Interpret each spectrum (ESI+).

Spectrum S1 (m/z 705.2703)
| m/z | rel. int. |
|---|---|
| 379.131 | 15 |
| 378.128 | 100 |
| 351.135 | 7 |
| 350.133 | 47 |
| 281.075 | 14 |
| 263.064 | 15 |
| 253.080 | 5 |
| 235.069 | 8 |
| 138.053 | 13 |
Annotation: No annotation. Eluted at 0.8 min.

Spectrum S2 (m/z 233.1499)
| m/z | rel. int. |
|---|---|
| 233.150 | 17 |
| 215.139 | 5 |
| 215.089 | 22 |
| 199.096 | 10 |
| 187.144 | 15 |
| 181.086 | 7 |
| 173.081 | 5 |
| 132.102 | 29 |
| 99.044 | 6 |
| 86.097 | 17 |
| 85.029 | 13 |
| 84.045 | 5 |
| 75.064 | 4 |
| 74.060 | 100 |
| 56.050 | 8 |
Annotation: Ion C10H21N2O4+, likely [M+H]+ of C10H20N2O4; structure open. Class: Carboxylic acids and derivatives. (p = 0.96). Eluted at 0.7 min.
Peaks:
  56.050: C3H6N+
  74.060: C3H8NO+
  84.045: C4H6NO+
  85.029: C4H5O2+
  86.097: C5H12N+
  99.044: C5H7O2+
  132.102: C6H14NO2+
  173.081: C8H13O4+ (C2H8N2 lost)
  187.144: C9H19N2O2+ (CH2O2 lost)
  215.139: C10H19N2O3+ (H2O lost)
  233.150: C10H21N2O4+ (precursor)
Possible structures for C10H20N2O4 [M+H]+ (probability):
  0.20 Threonylleucine, CC(C)CC(NC(=O)C(N)C(C)O)C(=O)O
  0.04 Thr-Ile, CCC(C)C(NC(=O)C(N)C(C)O)C(=O)O
  0.76 not listed

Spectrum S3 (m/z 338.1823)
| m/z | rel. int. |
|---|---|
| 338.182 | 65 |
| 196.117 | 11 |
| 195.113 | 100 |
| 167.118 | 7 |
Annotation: Ion formula C15H24N5O4+; adduct and structure open. Class: Carboxylic acids and derivatives. (p = 1.00). Eluted at 0.7 min.
Peaks:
  167.118: C9H15N2O+
  195.113: C10H15N2O2+
  338.182: C15H24N5O4+ (precursor)

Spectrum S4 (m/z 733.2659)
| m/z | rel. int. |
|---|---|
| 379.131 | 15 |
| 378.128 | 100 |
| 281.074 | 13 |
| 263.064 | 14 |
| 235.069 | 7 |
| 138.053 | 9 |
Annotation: Ion C30H42N6NaO14+, likely [2M+Na]+ of C15H21N3O7; structure open. This ion alone may not settle the call. (p = 0.91). Eluted at 0.9 min.
Peaks:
  138.053: C5H9NNaO2+

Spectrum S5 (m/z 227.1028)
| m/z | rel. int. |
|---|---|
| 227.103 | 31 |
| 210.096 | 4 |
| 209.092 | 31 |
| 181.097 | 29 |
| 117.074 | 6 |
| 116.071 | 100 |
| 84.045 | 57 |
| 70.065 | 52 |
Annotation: Level 2: PyroGlu-Pro | C10H14N2O4 | [M+H]+ | O=C1CCC(C(=O)N2CCCC2C(=O)O)N1. (Organic acids and derivatives > Carboxylic acids and derivatives). Eluted at 0.6 min.
Peaks:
  70.065: C4H8N+ pyrrolinium (proline/pyrrolidine immonium)
  84.045: C4H6NO+ from *C1CCC(=O)N1
  116.071: C5H10NO2+
  181.097: C9H13N2O2+ (CH2O2 lost)
  209.092: C10H13N2O3+ (H2O lost)
  227.103: C10H15N2O4+ (precursor)

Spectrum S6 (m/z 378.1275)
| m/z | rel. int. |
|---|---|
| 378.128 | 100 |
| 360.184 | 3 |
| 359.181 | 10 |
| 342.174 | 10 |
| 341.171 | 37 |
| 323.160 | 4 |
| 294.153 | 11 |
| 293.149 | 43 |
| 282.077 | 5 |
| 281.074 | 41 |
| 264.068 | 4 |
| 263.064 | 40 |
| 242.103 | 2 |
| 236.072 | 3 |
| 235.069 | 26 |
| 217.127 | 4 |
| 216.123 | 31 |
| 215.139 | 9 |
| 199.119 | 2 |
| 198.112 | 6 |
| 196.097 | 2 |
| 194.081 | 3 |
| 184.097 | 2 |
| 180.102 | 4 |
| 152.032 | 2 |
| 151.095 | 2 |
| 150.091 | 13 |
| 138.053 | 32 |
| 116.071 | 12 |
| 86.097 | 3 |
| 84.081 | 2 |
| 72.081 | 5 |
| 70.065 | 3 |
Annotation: Ion C15H21N3NaO7+, likely [M+Na]+ of C15H21N3O7; structure open. (p = 0.99). Eluted at 0.9 min.
Peaks:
  70.065: C4H8N+
  72.081: C4H10N+
  84.081: C5H10N+
  86.097: C5H12N+
  116.071: C5H10NO2+
  138.053: C5H9NNaO2+
  150.091: C9H12NO+
  152.032: C5H7NNaO3+
  180.102: C10H14NO2+
  184.097: C9H14NO3+
  194.081: C10H12NO3+
  196.097: C10H14NO3+
  198.112: C10H16NO3+
  216.123: C10H18NO4+
  235.069: C9H12N2NaO4+
  242.103: C11H16NO5+
  263.064: C10H12N2NaO5+
  281.074: C10H14N2NaO6+ (C5H7NO lost)
  378.128: C15H21N3NaO7+ (precursor)
Possible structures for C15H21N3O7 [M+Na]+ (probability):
  0.19 O=C(O)CCC(NC(=O)C1CCC(=O)N1)C(=O)N1CCCC1C(=O)O (in silico)
  0.81 not listed

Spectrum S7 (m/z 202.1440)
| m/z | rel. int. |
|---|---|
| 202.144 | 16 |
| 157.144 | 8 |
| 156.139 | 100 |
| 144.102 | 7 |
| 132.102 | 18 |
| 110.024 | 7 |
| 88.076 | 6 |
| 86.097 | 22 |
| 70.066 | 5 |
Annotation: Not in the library, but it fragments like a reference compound (CC(C)CC(NCC(O)C(O)CO)C(=O)O) offset by -34.0055 = -H2O2. (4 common, 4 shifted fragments) So [M+H]+ of C10H19NO3. The formula is firmer than the structure. Eluted at 0.5 min.
Peaks:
  70.066: C4H8N+
  86.097: C5H12N+
  132.102: C6H14NO2+ (C4H6O lost)
  144.102: C7H14NO2+ (C3H6O lost)
  156.139: C9H18NO+ (CH2O2 lost)
  202.144: C10H20NO3+ (precursor)

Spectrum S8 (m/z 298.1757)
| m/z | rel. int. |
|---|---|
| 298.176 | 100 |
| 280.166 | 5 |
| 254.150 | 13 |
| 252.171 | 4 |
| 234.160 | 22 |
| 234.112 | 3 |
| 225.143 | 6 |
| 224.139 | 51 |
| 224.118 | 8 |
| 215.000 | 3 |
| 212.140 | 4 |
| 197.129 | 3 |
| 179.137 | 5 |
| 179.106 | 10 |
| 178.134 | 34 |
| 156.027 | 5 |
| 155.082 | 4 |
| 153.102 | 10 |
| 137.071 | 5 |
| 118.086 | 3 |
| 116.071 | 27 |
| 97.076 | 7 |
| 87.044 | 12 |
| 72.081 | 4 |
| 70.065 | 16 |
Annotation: Formula only (level 4): C14H23N3O4, [M+H]+. Eluted at 0.8 min.
Peaks:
  70.065: C4H8N+
  72.081: C4H10N+
  87.044: C4H7O2+
  97.076: C5H9N2+
  116.071: C5H10NO2+
  118.086: C5H12NO2+
  137.071: C7H9N2O+
  153.102: C8H13N2O+
  155.082: C7H11N2O2+
  178.134: C10H16N3+
  179.106: C9H13N3O+•
  197.129: C10H17N2O2+
  212.140: C10H18N3O2+ (C4H6O2 lost)
  224.139: C11H18N3O2+ (C3H6O2 lost)
  234.112: C13H16NO3+ (CH8N2O lost)
  234.160: C13H20N3O+ (CH2O2 + H2O lost)
  252.171: C13H22N3O2+ (CH2O2 lost)
  254.150: C12H20N3O3+ (C2H4O lost)
  280.166: C14H22N3O3+ (H2O lost)
  298.176: C14H24N3O4+ (precursor)

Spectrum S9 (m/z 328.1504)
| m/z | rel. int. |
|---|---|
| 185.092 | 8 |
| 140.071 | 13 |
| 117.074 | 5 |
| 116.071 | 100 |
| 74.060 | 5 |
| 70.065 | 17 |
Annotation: Ion C14H22N3O6+, likely [M+H]+ of C14H21N3O6; structure open. (p = 0.92). Eluted at 0.9 min.
Peaks:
  70.065: C4H8N+
  74.060: C3H8NO+
  116.071: C5H10NO2+
  140.071: C7H10NO2+
  185.092: C8H13N2O3+
Possible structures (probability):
  0.16 CC(O)C(NC(=O)C1CCC(=O)N1)C(=O)N1CCCC1C(=O)O as [M+H]+ (in silico)
  0.05 Glu-Thr-Pro, CC(O)C(NC(=O)C(N)CCC(=O)O)C(=O)N1CCCC1C(=O)O as [M+H-H2O]+
  0.79 not listed

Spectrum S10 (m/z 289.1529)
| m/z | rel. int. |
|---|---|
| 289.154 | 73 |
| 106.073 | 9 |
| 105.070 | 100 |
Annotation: Ion formula C16H21N2O3+; adduct and structure open. (p = 0.99). Eluted at 0.9 min.
Peaks:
  105.070: C8H9+
  289.154: C16H21N2O3+ (precursor)

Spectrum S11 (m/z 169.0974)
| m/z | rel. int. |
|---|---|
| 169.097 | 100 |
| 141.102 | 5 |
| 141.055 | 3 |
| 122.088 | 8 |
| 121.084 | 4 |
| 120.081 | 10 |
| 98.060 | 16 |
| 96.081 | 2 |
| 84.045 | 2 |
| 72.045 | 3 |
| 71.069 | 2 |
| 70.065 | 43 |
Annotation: Ion C8H13N2O2+, likely [M+H]+ of C8H12N2O2; structure open. Class: Carboxylic acids and derivatives. (p = 0.96). Eluted at 0.6 min.
Peaks:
  70.065: C4H8N+ (C4H5NO2 lost)
  72.045: C3H6NO+ (C5H7NO lost)
  84.045: C4H6NO+ (C4H7NO lost)
  96.081: C6H10N+ (C2H3NO2 lost)
  98.060: C5H8NO+ (C3H5NO lost)
  141.102: C7H13N2O+ (CO lost)
  169.097: C8H13N2O2+ (precursor)
Possible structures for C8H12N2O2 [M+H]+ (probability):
  0.48 Cyclo(-Ala-Pro), CC1N=C(O)C2CCCN2C1=O
  0.52 not listed

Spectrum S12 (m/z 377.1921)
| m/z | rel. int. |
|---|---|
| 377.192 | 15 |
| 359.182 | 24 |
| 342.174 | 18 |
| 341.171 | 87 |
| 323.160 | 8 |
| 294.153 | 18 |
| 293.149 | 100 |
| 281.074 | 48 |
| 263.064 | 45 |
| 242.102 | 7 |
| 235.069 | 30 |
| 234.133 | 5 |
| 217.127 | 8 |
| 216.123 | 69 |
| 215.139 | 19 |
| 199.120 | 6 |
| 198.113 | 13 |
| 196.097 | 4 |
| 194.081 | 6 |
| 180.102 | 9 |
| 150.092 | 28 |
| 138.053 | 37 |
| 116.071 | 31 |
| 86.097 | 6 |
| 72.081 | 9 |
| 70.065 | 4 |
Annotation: Ion C16H29N2O8+, likely [M+H]+ of C16H28N2O8; structure open. Class: Carboxylic acids and derivatives. (p = 0.92). Eluted at 0.8 min.
Peaks:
  70.065: C4H8N+
  72.081: C4H10N+
  86.097: C5H12N+
  116.071: C5H10NO2+
  150.092: C9H12NO+
  180.102: C10H14NO2+
  194.081: C10H12NO3+
  196.097: C10H14NO3+
  198.113: C10H16NO3+
  215.139: C10H19N2O3+
  216.123: C10H18NO4+
  234.133: C10H20NO5+
  242.102: C11H16NO5+
  263.064: C9H13NO8+•
  293.149: C15H21N2O4+ (CH8O4 lost)
  323.160: C16H23N2O5+ (3 H2O lost)
  341.171: C16H25N2O6+ (2 H2O lost)
  359.182: C16H27N2O7+ (H2O lost)
  377.192: C16H29N2O8+ (precursor)

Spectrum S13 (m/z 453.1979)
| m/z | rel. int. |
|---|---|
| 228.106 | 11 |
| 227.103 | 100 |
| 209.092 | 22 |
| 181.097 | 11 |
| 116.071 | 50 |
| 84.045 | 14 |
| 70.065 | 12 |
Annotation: Ion formula C20H29N4O8+; adduct and structure open. (p = 0.93). Eluted at 0.6 min.
Peaks:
  70.065: C4H8N+
  84.045: C4H6NO+
  116.071: C5H10NO2+
  181.097: C9H13N2O2+
  209.092: C10H13N2O3+
  227.103: C10H15N2O4+

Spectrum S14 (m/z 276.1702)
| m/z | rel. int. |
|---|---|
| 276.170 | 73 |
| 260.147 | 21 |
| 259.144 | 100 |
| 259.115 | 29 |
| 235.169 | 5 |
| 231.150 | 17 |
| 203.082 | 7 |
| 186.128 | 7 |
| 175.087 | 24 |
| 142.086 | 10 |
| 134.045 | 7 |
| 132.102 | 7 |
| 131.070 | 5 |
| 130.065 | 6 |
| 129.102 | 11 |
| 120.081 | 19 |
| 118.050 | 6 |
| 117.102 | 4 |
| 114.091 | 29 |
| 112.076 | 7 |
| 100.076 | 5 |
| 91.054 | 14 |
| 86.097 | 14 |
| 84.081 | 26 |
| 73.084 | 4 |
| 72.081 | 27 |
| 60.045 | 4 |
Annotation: Ion formula C15H22N3O2+; adduct and structure open. (p = 0.98). Eluted at 0.7 min.
Peaks:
  60.045: C2H6NO+
  72.081: C4H10N+
  84.081: C5H10N+
  86.097: C5H12N+
  91.054: C7H7+
  100.076: C5H10NO+
  112.076: C6H10NO+
  114.091: C6H12NO+
  117.102: C5H13N2O+
  120.081: C8H10N+
  129.102: C6H13N2O+
  130.065: C9H8N+
  132.102: C6H14NO2+
  142.086: C7H12NO2+
  175.087: C10H11N2O+
  186.128: C13H16N+ (C2H6N2O2 lost)
  203.082: C11H11N2O2+ (C4H11N lost)
  231.150: C14H19N2O+ (CH3NO lost)
  259.144: C15H19N2O2+ (NH3 lost)
  276.170: C15H22N3O2+ (precursor)

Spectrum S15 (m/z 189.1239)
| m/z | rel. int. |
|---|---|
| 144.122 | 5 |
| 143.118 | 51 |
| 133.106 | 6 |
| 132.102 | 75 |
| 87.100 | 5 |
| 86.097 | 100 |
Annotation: Ion C8H17N2O3+, likely [M+H]+ of C8H16N2O3; structure open. Class: Carboxylic acids and derivatives. (p = 0.96). Eluted at 0.7 min.
Peaks:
  86.097: C5H12N+
  132.102: C6H14NO2+ (C2H3NO lost)
  143.118: C7H15N2O+ (CH2O2 lost)
Possible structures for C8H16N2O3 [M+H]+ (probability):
  0.15 Gly-Ile, CCC(C)C(NC(=O)CN)C(=O)O
  0.12 Gly-Leu, CC(C)CC(NC(=O)CN)C(=O)O
  0.73 not listed

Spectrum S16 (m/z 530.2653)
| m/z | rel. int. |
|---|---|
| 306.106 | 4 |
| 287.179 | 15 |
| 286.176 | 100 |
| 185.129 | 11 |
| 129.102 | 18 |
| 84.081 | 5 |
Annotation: No annotation. Eluted at 0.6 min.

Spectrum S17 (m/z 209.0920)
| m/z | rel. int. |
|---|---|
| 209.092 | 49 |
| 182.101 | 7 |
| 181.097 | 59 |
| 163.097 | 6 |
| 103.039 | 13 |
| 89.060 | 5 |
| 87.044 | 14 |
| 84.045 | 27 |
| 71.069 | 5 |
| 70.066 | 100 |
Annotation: Ion formula C10H13N2O3+; adduct and structure open. Class: Carboxylic acids and derivatives. (p = 1.00). Eluted at 0.6 min.
Peaks:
  70.066: C4H8N+
  84.045: C4H6NO+
  87.044: C4H7O2+
  89.060: C4H9O2+
  103.039: C4H7O3+
  181.097: C9H13N2O2+ (CO lost)
  209.092: C10H13N2O3+ (precursor)
Possible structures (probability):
  0.21 1,7-diazatricyclo[7.3.0.03,7]dodecane-2,6,8-trione, O=C1C2CCC(=O)N2C(=O)C2CCCN12 as [M+H]+
  0.10 Cyclo(Pro-Glu), O=C(O)CCC1NC(=O)C2CCCN2C1=O as [M+H-H2O]+
  0.06 PyroGlu-Pro, O=C1CCC(C(=O)N2CCCC2C(=O)O)N1 as [M+H-H2O]+
  0.63 not listed

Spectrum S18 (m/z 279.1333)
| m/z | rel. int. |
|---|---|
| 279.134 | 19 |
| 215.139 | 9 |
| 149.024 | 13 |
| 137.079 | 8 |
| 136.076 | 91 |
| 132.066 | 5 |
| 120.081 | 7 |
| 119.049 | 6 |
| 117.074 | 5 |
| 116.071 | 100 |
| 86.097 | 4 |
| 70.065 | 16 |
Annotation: C14H18N2O4, seen as [M+H]+. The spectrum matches tyrosyl-proline, NC(Cc1ccc(O)cc1)C(=O)N1CCCC1C(=O)O (MSI level 2). Belongs to Organic acids and derivatives > Carboxylic acids and derivatives. Eluted at 0.7 min.
Peaks:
  70.065: C4H8N+ pyrrolinium (proline/pyrrolidine immonium)
  86.097: C5H12N+
  116.071: C5H10NO2+ from *N1CCCC1C(=O)O
  119.049: C8H7O+
  120.081: C8H10N+ phenylalanine immonium
  136.076: C8H10NO+ tyrosine immonium
  149.024: C8H5O3+
  279.134: C14H19N2O4+ (precursor)

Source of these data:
Sample origin: Homo sapiens
Instrument: Q Exactive
Study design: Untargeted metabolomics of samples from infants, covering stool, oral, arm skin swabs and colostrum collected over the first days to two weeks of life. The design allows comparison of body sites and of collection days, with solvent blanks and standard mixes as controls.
Run details: extract: ethanol-water (9:1); time: day 14; method: C18 reverse phase, positive ESI, Q Exactive; material: feces
Repository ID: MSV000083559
